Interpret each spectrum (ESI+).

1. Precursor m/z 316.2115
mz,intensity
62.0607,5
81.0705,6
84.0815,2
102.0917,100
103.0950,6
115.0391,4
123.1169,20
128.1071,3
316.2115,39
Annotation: Ion C16H30NO5+, likely [M+H]+ of C16H29NO5; structure open. Likely class: Fatty Acyls. Estimated probability 0.91. Retention 2.1 min.
Chance of each structure for C16H29NO5 [M+H]+: COC(=O)CCC(=O)OCCN1C(C)(C)CC(O)CC1(C)C 11% | CC1(C)CC(OC(=O)CCCC(=O)O)CC(C)(C)N1CCO (in silico) 3% | COC(=O)CCC(=O)OC1CC(C)(C)N(CCO)C(C)(C)C1 (in silico) 3% | something else 83%
Assigned peaks: m/z 62.0607 C2H8NO+ | m/z 81.0705 C6H9+ | m/z 102.0917 C5H12NO+ | m/z 123.1169 C9H15+ loss of C7H15NO5 | m/z 316.2115 C16H30NO5+ precursor

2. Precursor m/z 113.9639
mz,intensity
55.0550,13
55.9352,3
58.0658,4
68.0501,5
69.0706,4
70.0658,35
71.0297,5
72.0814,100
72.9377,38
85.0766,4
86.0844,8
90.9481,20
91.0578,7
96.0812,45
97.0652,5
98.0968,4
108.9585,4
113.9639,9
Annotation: No confident match or formula. Retention 2.5 min.

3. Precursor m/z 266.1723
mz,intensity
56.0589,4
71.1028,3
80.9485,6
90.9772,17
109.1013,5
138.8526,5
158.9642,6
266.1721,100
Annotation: No confident match or formula. Retention 3.8 min.

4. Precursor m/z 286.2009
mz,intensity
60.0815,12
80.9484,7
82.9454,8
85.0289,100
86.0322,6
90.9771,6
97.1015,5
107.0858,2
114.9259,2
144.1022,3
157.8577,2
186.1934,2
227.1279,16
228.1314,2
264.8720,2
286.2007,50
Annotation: CAR 8:1, C15H27NO4, [M+H]+; acylcarnitine by its class-specific fragments. Retention 3.1 min.
Assigned peaks: m/z 60.0815 C3H10N+ | m/z 85.0289 C4H5O2+ | m/z 97.1015 C7H13+ loss of C8H15NO4 | m/z 227.1279 C12H19O4+ loss of C3H9N | m/z 286.2007 C15H28NO4+ precursor

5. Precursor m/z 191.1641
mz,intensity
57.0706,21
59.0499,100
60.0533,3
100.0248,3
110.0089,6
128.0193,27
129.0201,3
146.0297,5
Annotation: Ion C10H23O3+, likely [M+H]+ of C10H22O3; structure open. Likely class: Organooxygen compounds. Estimated probability 0.92. Retention 3.6 min.
Chance of each structure for C10H22O3 [M+H]+: 1-(1-butoxypropan-2-yloxy)propan-2-ol, CCCCOCC(C)OCC(C)O 27% | 2-(2-butoxypropoxy)propan-1-ol, CCCCOC(C)COC(C)CO 5% | 3-(3-butoxypropoxy)propan-1-ol, CCCCOCCCOCCCO (in silico) 3% | 1-(2-butoxypropoxy)propan-2-ol, CCCCOC(C)COCC(C)O 3% | something else 62%
Assigned peaks: m/z 57.0706 C4H9+ loss of C6H14O3 | m/z 59.0499 C3H7O+ loss of C7H16O2

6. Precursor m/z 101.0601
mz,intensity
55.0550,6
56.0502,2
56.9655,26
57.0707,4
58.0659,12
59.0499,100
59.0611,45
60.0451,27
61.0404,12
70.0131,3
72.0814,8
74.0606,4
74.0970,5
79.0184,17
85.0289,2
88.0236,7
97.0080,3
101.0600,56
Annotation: Unknown. Retention 2.7 min.

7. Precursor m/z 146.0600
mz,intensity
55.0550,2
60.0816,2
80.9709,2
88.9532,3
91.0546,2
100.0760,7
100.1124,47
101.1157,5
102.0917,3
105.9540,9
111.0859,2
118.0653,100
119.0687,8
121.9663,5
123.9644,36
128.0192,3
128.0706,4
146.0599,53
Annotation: Composition C9H8NO+; not identified further. Likely class: Indoles and derivatives. Estimated probability 1.00. Retention 2.9 min.
Assigned peaks: m/z 118.0653 C8H8N+ loss of CO | m/z 146.0599 C9H8NO+ precursor

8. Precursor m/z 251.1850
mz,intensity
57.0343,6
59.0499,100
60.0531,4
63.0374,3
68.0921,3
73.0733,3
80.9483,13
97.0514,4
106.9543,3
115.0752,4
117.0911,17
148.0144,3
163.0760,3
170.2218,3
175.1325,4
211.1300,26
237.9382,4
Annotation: Ion C12H27O5+, likely [M+H]+ of C12H26O5; structure open. Likely class: Organooxygen compounds. Estimated probability 0.95. Retention 2.7 min.
Chance of each structure for C12H26O5 [M+H]+: Tetrapropylene glycol, CC(O)COC(C)COC(C)COC(C)CO 52% | CC(O)COC(C)COCC(C)OCC(C)O 5% | 1-[2-[2-(2-hydroxypropoxy)propoxy]propoxy]propan-2-ol, CC(O)COCC(C)OCC(C)OCC(C)O 5% | CC(O)COCC(C)OC(C)COCC(C)O 5% | something else 33%
Assigned peaks: m/z 57.0343 C3H5O+ loss of C9H22O4 | m/z 59.0499 C3H7O+ loss of C9H20O4 | m/z 117.0911 C6H13O2+ loss of C6H14O3

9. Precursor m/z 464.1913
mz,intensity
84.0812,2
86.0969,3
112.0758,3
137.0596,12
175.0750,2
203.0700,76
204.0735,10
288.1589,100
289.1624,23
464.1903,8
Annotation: Ion C23H30NO9+, likely [M+H]+ of C23H29NO9; structure open. Likely class: Organooxygen compounds. Estimated probability 0.97. Retention 3.3 min.
Chance of each structure for C23H29NO9 [M+H]+: COc1cc(C=CC=CC(=O)N2CCCCC2)ccc1OC1OC(C(=O)O)C(O)C(O)C1O (in silico) 21% | COc1ccc(C=CC=CC(=O)N2CCCCC2)cc1OC1OC(C(=O)O)C(O)C(O)C1O (in silico) 3% | something else 76%
Assigned peaks: m/z 137.0596 C8H9O2+ | m/z 203.0700 C12H11O3+ | m/z 288.1589 C17H22NO3+ loss of C6H8O6 | m/z 464.1903 C23H30NO9+ precursor

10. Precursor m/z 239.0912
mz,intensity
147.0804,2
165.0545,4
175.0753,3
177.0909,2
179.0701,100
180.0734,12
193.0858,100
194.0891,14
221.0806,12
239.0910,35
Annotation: Ion C12H15O5+, likely [M+H]+ of C12H14O5; structure open. Estimated probability 0.79. Retention 2.8 min.
Chance of each structure for C12H14O5 [M+H]+: 3-carboxy-4-methyl-5-propylene-2-furanpropanoic acid, CC=Cc1oc(CCC(=O)O)c(C(=O)O)c1C 40% | 3,4-dimethyl-5-carboxyethyl-2-furanacrylic acid, Cc1c(C=CC(=O)O)oc(CCC(=O)O)c1C 5% | something else 55%
Assigned peaks: m/z 165.0545 C9H9O3+ loss of C3H6O2 | m/z 179.0701 C10H11O3+ loss of C2H4O2 | m/z 193.0858 C11H13O3+ loss of CH2O2 | m/z 221.0806 C12H13O4+ loss of H2O | m/z 239.0910 C12H15O5+ precursor

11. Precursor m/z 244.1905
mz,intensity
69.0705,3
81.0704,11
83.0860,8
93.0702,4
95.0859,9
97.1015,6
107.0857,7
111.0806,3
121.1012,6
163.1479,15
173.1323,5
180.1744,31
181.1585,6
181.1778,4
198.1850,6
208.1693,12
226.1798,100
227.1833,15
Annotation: Ion C13H26NO3+, likely [M+H]+ of C13H25NO3; structure open. Likely class: Fatty Acyls. Estimated probability 0.98. Retention 3.8 min.
Chance of each structure for C13H25NO3 [M+H]+: 13-amino-13-oxotridecanoic acid, NC(=O)CCCCCCCCCCCC(=O)O (in silico) 21% | something else 79%
Assigned peaks: m/z 81.0704 C6H9+ loss of C7H17NO3 | m/z 83.0860 C6H11+ loss of C7H15NO3 | m/z 95.0859 C7H11+ loss of C6H15NO3 | m/z 97.1015 C7H13+ loss of C6H13NO3 | m/z 107.0857 C8H11+ loss of C5H15NO3 | m/z 121.1012 C9H13+ loss of C4H13NO3 | m/z 163.1479 C12H19+ loss of CH7NO3 | m/z 173.1323 C13H17+ loss of H9NO3 | m/z 180.1744 C12H22N+ loss of CH2O2 + H2O | m/z 181.1585 C12H21O+ loss of CH5NO2 | m/z 198.1850 C12H24NO+ loss of CH2O2 | m/z 208.1693 C13H22NO+ loss of 2 H2O | m/z 226.1798 C13H24NO2+ loss of H2O

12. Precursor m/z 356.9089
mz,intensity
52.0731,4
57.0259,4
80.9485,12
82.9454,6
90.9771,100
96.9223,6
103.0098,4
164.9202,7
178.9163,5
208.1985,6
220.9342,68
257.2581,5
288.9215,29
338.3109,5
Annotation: Not annotated. Retention 3.6 min.

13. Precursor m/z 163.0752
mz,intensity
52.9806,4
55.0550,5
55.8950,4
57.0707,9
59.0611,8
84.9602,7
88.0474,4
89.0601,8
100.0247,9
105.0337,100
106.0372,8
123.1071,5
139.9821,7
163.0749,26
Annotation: Composition C10H11O2+; not identified further. Estimated probability 0.94. Retention 3.8 min.
Assigned peaks: m/z 55.0550 C4H7+ loss of C6H4O2 | m/z 105.0337 C7H5O+ loss of C3H6O | m/z 163.0749 C10H11O2+ precursor

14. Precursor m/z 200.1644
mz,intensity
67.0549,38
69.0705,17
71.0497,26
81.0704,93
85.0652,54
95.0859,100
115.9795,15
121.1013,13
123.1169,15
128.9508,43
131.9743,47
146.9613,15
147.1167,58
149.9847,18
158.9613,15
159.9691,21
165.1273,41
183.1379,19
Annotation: Composition C11H22NO2+; not identified further. Estimated probability 0.96. Retention 3.4 min.
Assigned peaks: m/z 67.0549 C5H7+ loss of C6H15NO2 | m/z 69.0705 C5H9+ loss of C6H13NO2 | m/z 71.0497 C4H7O+ loss of C7H15NO | m/z 81.0704 C6H9+ loss of C5H13NO2 | m/z 85.0652 C5H9O+ loss of C6H13NO | m/z 95.0859 C7H11+ loss of C4H11NO2 | m/z 121.1013 C9H13+ loss of C2H9NO2 | m/z 123.1169 C9H15+ loss of C2H7NO2 | m/z 147.1167 C11H15+ loss of 2 H2O + NH3 | m/z 165.1273 C11H17O+ loss of H2O + NH3 | m/z 183.1379 C11H19O2+ loss of NH3

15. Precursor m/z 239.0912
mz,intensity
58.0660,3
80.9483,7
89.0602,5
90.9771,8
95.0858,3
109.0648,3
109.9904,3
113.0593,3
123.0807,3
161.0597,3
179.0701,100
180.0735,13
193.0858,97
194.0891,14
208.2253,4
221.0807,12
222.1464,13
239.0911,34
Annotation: Ion C12H15O5+, likely [M+H]+ of C12H14O5; structure open. Estimated probability 0.96. Retention 3.4 min.
Chance of each structure for C12H14O5 [M+H]+: 3-carboxy-4-methyl-5-propylene-2-furanpropanoic acid, CC=Cc1oc(CCC(=O)O)c(C(=O)O)c1C 19% | 3,4-dimethyl-5-carboxyethyl-2-furanacrylic acid, Cc1c(C=CC(=O)O)oc(CCC(=O)O)c1C 14% | CC1=CC(=O)C(CC(=O)O)(CC(=O)O)C(C)=C1 4% | CC1=CC=C(C)C(CC(=O)O)(CC(=O)O)C1=O 3% | something else 60%
Assigned peaks: m/z 89.0602 C4H9O2+ loss of C8H6O3 | m/z 179.0701 C10H11O3+ loss of C2H4O2 | m/z 193.0858 C11H13O3+ loss of CH2O2 | m/z 221.0807 C12H13O4+ loss of H2O | m/z 239.0911 C12H15O5+ precursor

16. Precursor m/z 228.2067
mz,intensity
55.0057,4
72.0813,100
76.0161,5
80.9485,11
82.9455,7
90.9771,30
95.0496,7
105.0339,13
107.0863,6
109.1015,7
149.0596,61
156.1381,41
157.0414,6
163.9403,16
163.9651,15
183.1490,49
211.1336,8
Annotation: Composition C12H26N3O+; not identified further. Estimated probability 0.92. Retention 3.2 min.
Assigned peaks: m/z 72.0813 C4H10N+ loss of C8H16N2O | m/z 95.0496 C6H7O+ loss of C6H19N3 | m/z 105.0339 C7H5O+ loss of C5H21N3 | m/z 107.0863 C8H11+ loss of C4H15N3O | m/z 109.1015 C8H13+ loss of C4H13N3O | m/z 156.1381 C9H18NO+ loss of C3H8N2 | m/z 183.1490 C10H19N2O+ loss of C2H7N

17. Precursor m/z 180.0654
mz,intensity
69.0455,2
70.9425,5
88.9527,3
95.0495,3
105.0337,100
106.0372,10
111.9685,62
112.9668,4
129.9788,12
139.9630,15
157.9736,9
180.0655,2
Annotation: Composition C9H10NO3+; not identified further. Likely class: Benzene and substituted derivatives. Estimated probability 1.00. Retention 1.8 min.
Assigned peaks: m/z 105.0337 C7H5O+ loss of C2H5NO2 | m/z 180.0655 C9H10NO3+ precursor

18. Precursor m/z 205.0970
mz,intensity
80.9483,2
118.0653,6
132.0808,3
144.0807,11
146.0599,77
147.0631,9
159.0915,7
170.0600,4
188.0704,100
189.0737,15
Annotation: Putatively Tryptophan (C11H12N2O2, [M+H]+): NC(Cc1c[nH]c2ccccc12)C(=O)O Could also be O=C(O)CNCc1c[nH]c2ccccc12. Class: Organoheterocyclic compounds / Indoles and derivatives. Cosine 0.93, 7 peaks. Retention 1.0 min.
Assigned peaks: m/z 118.0653 C8H8N+ loss of C3H5NO2 | m/z 132.0808 C9H10N+ loss of C2H3NO2 | m/z 144.0807 C10H10N+ loss of CH3NO2 | m/z 146.0599 C9H8NO+ loss of C2H5NO | m/z 159.0915 C10H11N2+ loss of CH2O2 | m/z 170.0600 C11H8NO+ loss of H2O + NH3 | m/z 188.0704 C11H10NO2+ loss of NH3

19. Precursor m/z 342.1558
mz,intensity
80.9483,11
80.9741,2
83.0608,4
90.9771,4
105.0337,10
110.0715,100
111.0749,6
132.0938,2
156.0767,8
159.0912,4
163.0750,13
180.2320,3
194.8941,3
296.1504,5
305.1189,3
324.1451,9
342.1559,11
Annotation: Formula C17H19N5O3, ion [M+H]+. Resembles His Trp from METLIN (C(c1c[nH]c2ccccc12)C(NC(=O)C(N)Cc1c[nH]cn1)C(=O)O) but not peak for peak; possibly an isomer. Class: Organic acids and derivatives / Carboxylic acids and derivatives. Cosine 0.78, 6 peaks. Retention 0.6 min.
Assigned peaks: m/z 83.0608 C4H7N2+ | m/z 110.0715 C5H8N3+ | m/z 156.0767 C6H10N3O2+ loss of C11H10N2O | m/z 159.0912 C10H11N2+ loss of C7H9N3O3 | m/z 296.1504 C16H18N5O+ loss of CH2O2 | m/z 324.1451 C17H18N5O2+ loss of H2O | m/z 342.1559 C17H20N5O3+ precursor

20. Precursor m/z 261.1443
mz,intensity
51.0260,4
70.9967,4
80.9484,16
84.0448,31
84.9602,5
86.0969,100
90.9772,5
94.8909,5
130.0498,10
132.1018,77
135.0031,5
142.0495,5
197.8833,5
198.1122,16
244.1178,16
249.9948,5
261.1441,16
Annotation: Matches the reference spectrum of gamma-Glutamylleucine. Formula C11H20N2O5, ion [M+H]+, structure CC(C)CC(NC(=O)CCC(N)C(=O)O)C(=O)O. Stereochemistry is not determined. (Organic acids and derivatives / Carboxylic acids and derivatives). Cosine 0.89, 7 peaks. Retention 1.1 min.
Assigned peaks: m/z 84.0448 C4H6NO+ loss of C7H15NO4 | m/z 86.0969 C5H12N+ loss of C6H9NO5 | m/z 130.0498 C5H8NO3+ loss of C6H13NO2 | m/z 132.1018 C6H14NO2+ loss of C5H7NO3 | m/z 142.0495 C6H8NO3+ loss of C5H13NO2 | m/z 198.1122 C10H16NO3+ loss of CH5NO2 | m/z 244.1178 C11H18NO5+ loss of NH3 | m/z 261.1441 C11H21N2O5+ precursor

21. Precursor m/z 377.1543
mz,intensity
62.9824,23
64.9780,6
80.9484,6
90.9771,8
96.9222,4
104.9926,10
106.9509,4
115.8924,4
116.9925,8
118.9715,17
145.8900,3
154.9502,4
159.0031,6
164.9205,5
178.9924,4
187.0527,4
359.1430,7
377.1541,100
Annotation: No annotation. Retention 3.7 min.

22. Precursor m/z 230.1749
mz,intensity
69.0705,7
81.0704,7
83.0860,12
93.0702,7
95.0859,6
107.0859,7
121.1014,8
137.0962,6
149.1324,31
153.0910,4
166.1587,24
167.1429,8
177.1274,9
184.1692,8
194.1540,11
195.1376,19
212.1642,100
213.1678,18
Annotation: Ion C12H24NO3+, likely [M+H]+ of C12H23NO3; structure open. Likely class: Fatty Acyls. Estimated probability 0.95. Retention 3.5 min.
Chance of each structure for C12H23NO3 [M+H]+: 12-amino-12-oxododecanoic acid, NC(=O)CCCCCCCCCCC(=O)O (in silico) 21% | something else 79%
Assigned peaks: m/z 69.0705 C5H9+ loss of C7H15NO3 | m/z 81.0704 C6H9+ loss of C6H15NO3 | m/z 83.0860 C6H11+ loss of C6H13NO3 | m/z 93.0702 C7H9+ loss of C5H15NO3 | m/z 95.0859 C7H11+ loss of C5H13NO3 | m/z 107.0859 C8H11+ loss of C4H13NO3 | m/z 121.1014 C9H13+ loss of C3H11NO3 | m/z 137.0962 C9H13O+ loss of C3H11NO2 | m/z 149.1324 C11H17+ loss of CH7NO3 | m/z 153.0910 C9H13O2+ loss of C3H11NO | m/z 166.1587 C11H20N+ loss of CH2O2 + H2O | m/z 167.1429 C11H19O+ loss of CH5NO2 | m/z 177.1274 C12H17O+ loss of 2 H2O + NH3 | m/z 184.1692 C11H22NO+ loss of CH2O2 | m/z 194.1540 C12H20NO+ loss of 2 H2O | m/z 195.1376 C12H19O2+ loss of H2O + NH3 | m/z 212.1642 C12H22NO2+ loss of H2O

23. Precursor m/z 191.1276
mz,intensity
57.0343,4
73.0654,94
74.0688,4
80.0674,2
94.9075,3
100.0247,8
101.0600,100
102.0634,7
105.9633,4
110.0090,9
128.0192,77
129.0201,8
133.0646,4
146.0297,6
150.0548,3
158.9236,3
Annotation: Ion C9H19O4+, likely [M+H]+ of C9H18O4; structure open. Estimated probability 0.96. Retention 3.0 min.
Chance of each structure for C9H18O4 [M+H]+: 1-(1-methoxypropan-2-yloxy)propan-2-yl acetate, COCC(C)OCC(C)OC(C)=O 35% | something else 65%
Assigned peaks: m/z 73.0654 C4H9O+ loss of C5H10O3 | m/z 101.0600 C5H9O2+ loss of C4H10O2

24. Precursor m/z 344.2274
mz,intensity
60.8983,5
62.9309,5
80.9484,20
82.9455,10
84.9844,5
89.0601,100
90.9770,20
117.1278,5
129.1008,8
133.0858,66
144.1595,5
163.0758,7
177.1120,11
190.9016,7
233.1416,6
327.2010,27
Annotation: [M+NH4]+ of C14H30O8: heptaethylene glycol, OCCOCCOCCOCCOCCOCCOCCO. Likely class: Organooxygen compounds. Estimated probability 0.96. Retention 2.2 min.
Chance of each structure for C14H30O8 [M+NH4]+: heptaethylene glycol, OCCOCCOCCOCCOCCOCCOCCO 96% | something else 4%
Assigned peaks: m/z 89.0601 C4H9O2+ (piece *CCOCCO) | m/z 117.1278 C7H17O+ | m/z 133.0858 C6H13O3+ (piece *CCOCCOCCO) | m/z 163.0758 C10H11O2+ loss of C4H23NO6 | m/z 177.1120 C8H17O4+ (piece *CCOCCOCCOCCO) | m/z 327.2010 C14H31O8+ loss of NH3

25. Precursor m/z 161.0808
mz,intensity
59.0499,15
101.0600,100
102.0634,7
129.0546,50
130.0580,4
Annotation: Ion C7H13O4+, likely [M+H]+ of C7H12O4; structure open. Estimated probability 1.00. Retention 2.7 min.
Chance of each structure for C7H12O4 [M+H]+: Dimethyl glutarate, COC(=O)CCCC(=O)OC 37% | Methyl hexanedioate, COC(=O)CCCCC(=O)O 4% | dimethyl 2-methylbutanedioate, COC(=O)CC(C)C(=O)OC 3% | something else 56%
Assigned peaks: m/z 59.0499 C3H7O+ loss of C4H6O3 | m/z 101.0600 C5H9O2+ loss of C2H4O2 | m/z 129.0546 C6H9O3+ loss of CH4O

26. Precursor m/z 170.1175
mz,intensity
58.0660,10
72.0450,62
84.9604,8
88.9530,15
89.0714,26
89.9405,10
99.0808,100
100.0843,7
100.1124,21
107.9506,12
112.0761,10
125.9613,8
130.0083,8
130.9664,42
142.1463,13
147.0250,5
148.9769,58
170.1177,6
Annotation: Ion C9H16NO2+, likely [M+H]+ of C9H15NO2; structure open. Estimated probability 0.92. Retention 2.0 min.
Chance of each structure for C9H15NO2 [M+H]+: Diacetone acrylamide, C=CC(=O)NC(C)(C)CC(C)=O 24% | N-prop-2-enoylhexanamide, C=CC(=O)NC(=O)CCCCC 5% | something else 71%
Assigned peaks: m/z 58.0660 C3H8N+ loss of C6H8O2 | m/z 72.0450 C3H6NO+ loss of C6H10O | m/z 99.0808 C6H11O+ loss of C3H5NO | m/z 100.1124 C6H14N+ loss of C3H2O2 | m/z 112.0761 C6H10NO+ loss of C3H6O | m/z 170.1177 C9H16NO2+ precursor

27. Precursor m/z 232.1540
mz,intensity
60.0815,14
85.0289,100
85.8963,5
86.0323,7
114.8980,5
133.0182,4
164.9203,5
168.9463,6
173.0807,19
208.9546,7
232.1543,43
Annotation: Fragments are those of a acylcarnitine. Mass fits CAR 4:0, C11H21NO4, as [M+H]+. Retention 0.6 min.
Assigned peaks: m/z 60.0815 C3H10N+ loss of C8H12O4 | m/z 85.0289 C4H5O2+ loss of C7H17NO2 | m/z 173.0807 C8H13O4+ loss of C3H9N | m/z 232.1543 C11H22NO4+ precursor

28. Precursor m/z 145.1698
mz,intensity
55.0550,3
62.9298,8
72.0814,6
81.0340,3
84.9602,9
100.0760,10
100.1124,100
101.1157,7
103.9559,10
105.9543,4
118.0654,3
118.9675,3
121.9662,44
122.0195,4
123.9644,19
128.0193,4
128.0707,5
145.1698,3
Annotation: Ion C8H21N2+, likely [M+H]+ of C8H20N2; structure open. Likely class: Organonitrogen compounds. Estimated probability 0.92. Retention 2.4 min.
Chance of each structure for C8H20N2 [M+H]+: N,N'-diethylbutane-1,4-diamine, CCNCCCCNCC 28% | something else 72%
Assigned peaks: m/z 72.0814 C4H10N+ loss of C4H11N | m/z 100.1124 C6H14N+ loss of C2H7N | m/z 145.1698 C8H21N2+ precursor

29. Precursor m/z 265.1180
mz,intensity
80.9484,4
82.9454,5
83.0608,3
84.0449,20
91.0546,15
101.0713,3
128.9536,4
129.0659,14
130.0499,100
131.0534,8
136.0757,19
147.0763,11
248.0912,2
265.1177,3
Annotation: [M+H]+ of Phenylacetylglutamine (C13H16N2O4); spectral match. NC(=O)CCC(NC(=O)Cc1ccccc1)C(=O)O. Compound class: Organic acids and derivatives / Carboxylic acids and derivatives. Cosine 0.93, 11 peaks. Retention 1.9 min.
Assigned peaks: m/z 83.0608 C4H7N2+ loss of C9H10O4 | m/z 84.0449 C4H6NO+ loss of C9H11NO3 | m/z 91.0546 C7H7+ benzyl/tropylium | m/z 101.0713 C4H9N2O+ loss of C9H8O3 | m/z 129.0659 C5H9N2O2+ loss of C8H8O2 | m/z 130.0499 C5H8NO3+ (piece *C(CCC(N)=O)C(=O)O) | m/z 136.0757 C8H10NO+ (piece *NC(=O)Cc1ccccc1) | m/z 147.0763 C5H11N2O3+ (piece *NC(CCC(N)=O)C(=O)O) | m/z 248.0912 C13H14NO4+ loss of NH3 | m/z 265.1177 C13H17N2O4+ precursor

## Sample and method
Organism or sample type: Homo sapiens
MS platform: Q Exactive
Material: blood plasma
Study: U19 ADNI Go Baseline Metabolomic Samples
Tags: plasma
Accession: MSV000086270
